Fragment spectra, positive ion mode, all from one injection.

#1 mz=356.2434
m/z 356.2434 / 100.00 = precursor | 338.2318 / 34.50 = C19H32NO4+ (loss of H2O) | 328.2491 / 23.33 = C18H34NO4+ (loss of CO) | 321.2069 / 12.71 = C19H29O4+ (loss of H2O + NH3) | 310.2383 / 13.01 = C18H32NO3+ (loss of CH2O2) | 303.1955 / 9.44 = C19H27O3+ (loss of 2 H2O + NH3) | 299.0916 / 11.49 | 220.9352 / 22.91 | 197.0456 / 11.54 | 184.1339 / 20.73 = C10H18NO2+ (loss of C9H16O3) | 180.0379 / 20.74 | 179.0339 / 52.69 = C9H7O4+ (loss of C10H27NO) | 169.0862 / 13.09 = C9H13O3+ (loss of C10H21NO2) | 153.0916 / 9.32 = C9H13O2+ | 149.0959 / 9.69 = C10H13O+ | 133.1017 / 12.71 = C10H13+ | 125.0965 / 22.23 = C8H13O+ | 111.0811 / 12.32 = C7H11O+ | 107.0858 / 21.46 = C8H11+ | 99.0442 / 13.21 = C5H7O2+ | 95.0856 / 14.62 = C7H11+ | 95.0493 / 18.25 = C6H7O+ | 93.0700 / 14.50 = C7H9+ | 90.9769 / 21.52 | 89.0597 / 12.90 | 85.0651 / 15.86 = C5H9O+ | 81.0701 / 18.48 = C6H9+ | 79.0545 / 10.06 = C6H7+
-> Ion formula C19H34NO5+; adduct and structure open. Confidence 0.98. tR 247 s.

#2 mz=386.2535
m/z 352.2199 / 24.41 | 351.2165 / 100.00 = C20H31O5+ (loss of H2O + NH3) | 333.2060 / 33.64 = C20H29O4+ (loss of 2 H2O + NH3) | 315.1950 / 13.26 = C20H27O3+ (loss of H9NO3) | 293.1749 / 31.08 = C17H25O4+ (loss of C3H11NO2) | 277.2164 / 11.89 = C18H29O2+ (loss of C2H7NO4) | 209.1175 / 14.10 = C12H17O3+ (loss of C8H19NO3) | 195.1021 / 14.25 = C11H15O3+ (loss of C9H21NO3) | 189.1277 / 11.71 = C13H17O+ (loss of C7H19NO5) | 183.1020 / 25.00 = C10H15O3+ | 181.1226 / 10.64 = C11H17O2+ | 165.0911 / 10.07 = C10H13O2+ | 155.1068 / 10.72 = C9H15O2+ | 151.1122 / 9.46 = C10H15O+ | 149.0963 / 11.59 = C10H13O+ | 135.0808 / 11.10 = C9H11O+ | 125.0964 / 24.15 = C8H13O+ | 123.0807 / 9.90 = C8H11O+ | 111.0807 / 9.09 = C7H11O+ | 109.1014 / 15.20 = C8H13+ | 109.0650 / 12.71 = C7H9O+ | 107.0857 / 18.81 = C8H11+ | 101.0598 / 10.21 = C5H9O2+ | 99.0441 / 21.58 = C5H7O2+ | 97.0650 / 11.44 = C6H9O+ | 95.0856 / 16.27 = C7H11+ | 93.0699 / 18.20 = C7H9+ | 81.0700 / 20.31 = C6H9+
-> C20H36NO6+; most likely C20H32O6 as [M+NH4]+. No structure assigned. Confidence 0.96. tR 225 s.

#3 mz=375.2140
m/z 375.2139 / 100.00 = precursor | 357.2037 / 8.35 = C20H30NaO4+ (loss of H2O) | 341.1956 / 5.73 | 295.2260 / 10.23 | 277.2160 / 6.09 = C18H29O2+ (loss of C2H3NaO3) | 171.1013 / 3.64 = C9H15O3+ | 155.1066 / 5.52 = C9H15O2+ | 153.0910 / 5.50 = C9H13O2+ | 151.1115 / 3.66 = C10H15O+ | 149.0962 / 3.54 = C10H13O+ | 149.0598 / 20.35 = C9H9O2+ | 147.1172 / 3.60 = C11H15+ | 141.0912 / 21.00 = C8H13O2+ | 133.1015 / 4.18 = C10H13+ | 125.0963 / 6.23 = C8H13O+ | 123.0806 / 5.70 = C8H11O+ | 121.1013 / 6.51 = C9H13+ | 119.0854 / 3.90 = C9H11+ | 109.1013 / 7.70 = C8H13+ | 109.0649 / 4.94 = C7H9O+ | 99.0804 / 4.51 = C6H11O+ | 99.0441 / 4.01 = C5H7O2+ | 97.0648 / 5.78 = C6H9O+ | 95.0856 / 11.05 = C7H11+ | 93.0699 / 6.45 = C7H9+ | 81.0700 / 6.13 = C6H9+ | 79.0544 / 3.89 = C6H7+ | 71.0858 / 3.83 = C5H11+
-> C20H32NaO5+; most likely C20H32O5 as [M+Na]+. No structure assigned. Confidence 0.94. tR 255 s.

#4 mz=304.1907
m/z 304.1908 / 41.63 = precursor | 286.1795 / 4.43 = C18H24NO2+ (loss of H2O) | 219.1017 / 4.45 = C13H15O3+ (loss of C5H11N) | 201.0913 / 12.20 = C13H13O2+ (loss of C5H13NO) | 183.0806 / 4.54 | 182.1541 / 9.42 = C11H20NO+ (loss of C7H6O2) | 181.1054 / 8.37 | 180.1021 / 100.00 = C10H14NO2+ (loss of C8H12O) | 159.0806 / 3.95 | 138.0916 / 5.00 = C8H12NO+ (loss of C10H14O2) | 135.0809 / 3.00 | 126.0916 / 5.76 = C7H12NO+ (loss of C11H14O2) | 124.0759 / 3.88 | 123.0808 / 3.39 | 123.0441 / 19.95 = C7H7O2+ (loss of C11H19NO) | 121.1015 / 3.44 | 119.0858 / 3.62 | 113.0598 / 3.32 | 112.0758 / 12.79 = C6H10NO+ (loss of C12H16O2) | 99.0805 / 3.88 | 99.0441 / 3.02 | 95.0857 / 5.15 = C7H11+ | 90.9766 / 13.50 | 87.0999 / 4.39 | 86.0965 / 83.54 = C5H12N+ | 83.0857 / 3.41 | 81.0700 / 6.29 = C6H9+ | 69.0702 / 5.67 = C5H9+
-> Ion formula C18H26NO3+; adduct and structure open. Confidence 0.99. tR 245 s.

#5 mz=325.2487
m/z 325.2485 / 100.00 = precursor | 308.2415 / 12.57 | 307.2380 / 55.52 = C18H31N2O2+ (loss of H2O) | 291.1953 / 11.93 | 290.2310 / 5.13 | 289.2274 / 23.14 = C18H29N2O+ (loss of 2 H2O) | 267.2430 / 6.18 = C16H31N2O+ (loss of C2H2O2) | 251.1614 / 3.85 | 223.1441 / 4.09 = C12H19N2O2+ (loss of C6H14O) | 202.0844 / 6.66 | 182.1179 / 19.32 = C10H16NO2+ (loss of C8H17NO) | 177.1389 / 5.62 = C11H17N2+ (loss of C7H16O3) | 149.0963 / 4.33 = C10H13O+ (loss of C8H20N2O2) | 133.1014 / 4.29 = C10H13+ (loss of C8H20N2O3) | 125.0964 / 5.30 = C8H13O+ | 123.0807 / 6.88 = C8H11O+ | 121.1014 / 3.81 = C9H13+ | 119.0858 / 4.29 = C9H11+ | 114.0551 / 9.10 = C5H8NO2+ | 109.0649 / 7.70 = C7H9O+ | 107.0856 / 5.43 = C8H11+ | 105.0701 / 3.59 = C8H9+ | 99.0441 / 7.14 = C5H7O2+ | 95.0855 / 5.35 = C7H11+ | 95.0491 / 3.88 = C6H7O+ | 93.0699 / 4.14 = C7H9+ | 81.0700 / 5.04 = C6H9+ | 71.0494 / 3.67 = C4H7O+
-> Ion formula C18H33N2O3+; adduct and structure open. Confidence 0.98. tR 200 s.

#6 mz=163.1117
m/z 163.1117 / 100.00 = precursor | 146.1048 / 11.27 | 145.1015 / 68.95 = C11H13+ (loss of H2O) | 140.0303 / 13.88 | 139.9825 / 51.07 | 135.1170 / 35.99 = C10H15+ (loss of CO) | 121.1013 / 14.89 = C9H13+ (loss of C2H2O) | 121.0649 / 19.75 = C8H9O+ (loss of C3H6) | 119.0855 / 22.90 = C9H11+ (loss of C2H4O) | 117.0699 / 30.22 = C9H9+ (loss of C2H6O) | 116.9663 / 14.23 | 107.0855 / 49.61 = C8H11+ (loss of C3H4O) | 107.0493 / 15.92 = C7H7O+ (loss of C4H8) | 105.0701 / 24.50 = C8H9+ (loss of C3H6O) | 105.0336 / 15.10 = C7H5O+ (loss of C4H10) | 100.0243 / 28.20 | 95.0856 / 24.35 = C7H11+ (loss of C4H4O) | 95.0492 / 16.54 = C6H7O+ (loss of C5H8) | 93.0698 / 43.75 = C7H9+ (loss of C4H6O) | 91.0542 / 14.14 = C7H7+ (loss of C4H8O) | 89.0597 / 12.20 | 81.0700 / 21.03 = C6H9+ (loss of C5H6O) | 80.9453 / 10.61 | 79.0545 / 27.05 = C6H7+ (loss of C5H8O) | 69.0338 / 10.33 = C4H5O+ (loss of C7H10) | 67.0545 / 18.07 = C5H7+ (loss of C6H8O) | 57.0703 / 15.89 = C4H9+ (loss of C7H6O) | 55.0183 / 10.13 = C3H3O+ (loss of C8H12)
-> Ion formula C11H15O+; adduct and structure open. Confidence 1.00. tR 213 s.

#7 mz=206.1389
m/z 190.1157 / 12.43 | 189.1124 / 100.00 = C9H17O4+ (loss of NH3) | 189.0915 / 3.98 | 172.1051 / 3.59 | 171.1016 / 41.11 = C9H15O3+ (loss of H2O + NH3) | 161.0958 / 5.16 | 153.0909 / 6.43 = C9H13O2+ (loss of 2 H2O + NH3) | 149.0962 / 20.47 | 147.1170 / 5.72 | 143.9969 / 4.08 | 143.1068 / 5.36 = C8H15O2+ (loss of CH5NO2) | 135.0807 / 6.08 = C9H11O+ (loss of H9NO3) | 126.0997 / 5.46 | 125.0963 / 54.74 = C8H13O+ (loss of CH7NO3) | 121.1013 / 4.01 | 119.0858 / 6.18 | 109.0648 / 3.29 = C7H9O+ (loss of C2H11NO3) | 107.0856 / 9.54 = C8H11+ (loss of CH9NO4) | 99.0440 / 6.52 = C5H7O2+ (loss of C4H13NO2) | 97.1012 / 34.40 = C7H13+ (loss of C2H7NO4) | 93.0698 / 5.55 = C7H9+ (loss of C2H11NO4) | 89.0597 / 14.92 | 84.9598 / 8.01 | 83.0856 / 9.66 = C6H11+ (loss of C3H9NO4) | 79.0543 / 4.26 = C6H7+ (loss of C3H13NO4) | 69.0339 / 5.28 | 57.0703 / 3.48 = C4H9+ (loss of C5H11NO4) | 55.0547 / 6.61 = C4H7+ (loss of C5H13NO4)
-> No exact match. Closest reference: Ambrosic acid, C=C(C(=O)O)C1CC2(C)C(=O)CCC23OC1CC3C ([M+NH4]+ 282.1700), shifted by -76.0313 (-C6H4). Likely C9H16O4, observed as [M+NH4]+. The scaffold is a hypothesis. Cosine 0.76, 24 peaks. tR 185 s.

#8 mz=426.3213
m/z 374.2773 / 8.83 | 373.2734 / 34.74 = C24H37O3+ (loss of 2 H2O + NH3) | 356.2664 / 27.05 | 355.2631 / 100.00 = C24H35O2+ (loss of H9NO3) | 337.2529 / 6.96 = C24H33O+ (loss of H11NO4) | 319.2419 / 4.29 | 245.1531 / 6.46 | 227.1795 / 4.47 = C17H23+ (loss of C7H21NO5) | 227.1431 / 3.83 | 213.1639 / 9.39 = C16H21+ | 199.1487 / 7.78 = C15H19+ | 197.1543 / 6.16 = C12H21O2+ | 159.1166 / 7.42 = C12H15+ | 149.0963 / 5.84 = C10H13O+ | 147.1173 / 5.30 = C11H15+ | 145.1012 / 7.84 = C11H13+ | 135.1172 / 4.91 = C10H15+ | 133.1013 / 4.64 = C10H13+ | 131.1182 / 7.76 | 123.1168 / 4.27 = C9H15+ | 123.0807 / 4.02 = C8H11O+ | 121.1015 / 4.83 = C9H13+ | 119.0857 / 4.43 = C9H11+ | 114.0915 / 7.20 | 107.0856 / 6.30 = C8H11+ | 105.0699 / 4.01 = C8H9+ | 95.0855 / 4.06 = C7H11+ | 81.0700 / 6.21 = C6H9+
-> Ion formula C24H44NO5+; adduct and structure open. Class: Steroids and steroid derivatives. Confidence 1.00. tR 257 s.
